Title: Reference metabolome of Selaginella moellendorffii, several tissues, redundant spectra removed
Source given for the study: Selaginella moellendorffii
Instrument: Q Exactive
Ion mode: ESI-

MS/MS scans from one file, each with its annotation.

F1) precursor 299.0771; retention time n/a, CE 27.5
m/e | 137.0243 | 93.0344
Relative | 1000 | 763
Ion C13H15O8-, likely [M-H]- of C13H16O8; structure open. Class: Organooxygen compounds.
Structure candidates for C13H16O8 [M-H]-, most likely first: Benzoic acid + 1O, O-Hex, O=C(O)c1ccc(OC2OC(CO)C(O)C(O)C2O)cc1 (15%); other (85%)
Fragment ions: 137.0243 C7H5O3-; 93.0344 C6H5O-

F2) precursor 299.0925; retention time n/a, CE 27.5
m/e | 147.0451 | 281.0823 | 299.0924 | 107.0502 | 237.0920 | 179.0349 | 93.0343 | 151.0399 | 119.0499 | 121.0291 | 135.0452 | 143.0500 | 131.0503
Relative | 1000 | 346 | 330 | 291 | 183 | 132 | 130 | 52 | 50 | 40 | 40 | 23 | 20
Ion C17H15O5-, likely [M-H]- of C17H16O5; structure open.
Fragment ions: 299.0924 precursor; 281.0823 C17H13O4- (loss of H2O); 237.0920 C16H13O2- (loss of CH2O3); 179.0349 C9H7O4-; 151.0399 C8H7O3-; 147.0451 C9H7O2-; 135.0452 C8H7O2-; 121.0291 C7H5O2-; 119.0499 C8H7O-; 107.0502 C7H7O-; 93.0343 C6H5O-

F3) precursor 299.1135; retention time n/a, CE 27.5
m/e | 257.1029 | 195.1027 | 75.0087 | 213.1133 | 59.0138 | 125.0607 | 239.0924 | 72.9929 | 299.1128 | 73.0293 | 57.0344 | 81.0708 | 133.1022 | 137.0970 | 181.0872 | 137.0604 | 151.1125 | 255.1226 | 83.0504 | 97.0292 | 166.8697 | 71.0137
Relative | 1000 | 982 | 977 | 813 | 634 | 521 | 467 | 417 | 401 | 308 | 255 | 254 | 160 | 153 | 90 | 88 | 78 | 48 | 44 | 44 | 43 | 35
Ion formula C14H19O7-; adduct and structure open.
Fragment ions: 299.1128 precursor; 257.1029 C12H17O6- (loss of C2H2O); 239.0924 C12H15O5- (loss of C2H4O2); 213.1133 C11H17O4- (loss of C3H2O3); 195.1027 C11H15O3-; 181.0872 C10H13O3-; 151.1125 C10H15O-; 137.0970 C9H13O-; 137.0604 C8H9O2-; 133.1022 C10H13-; 125.0607 C7H9O2-; 97.0292 C5H5O2-; 83.0504 C5H7O-; 81.0708 C6H9-; 75.0087 C2H3O3-; 73.0293 C3H5O2-; 72.9929 C2HO3-; 59.0138 C2H3O2-; 57.0344 C3H5O-
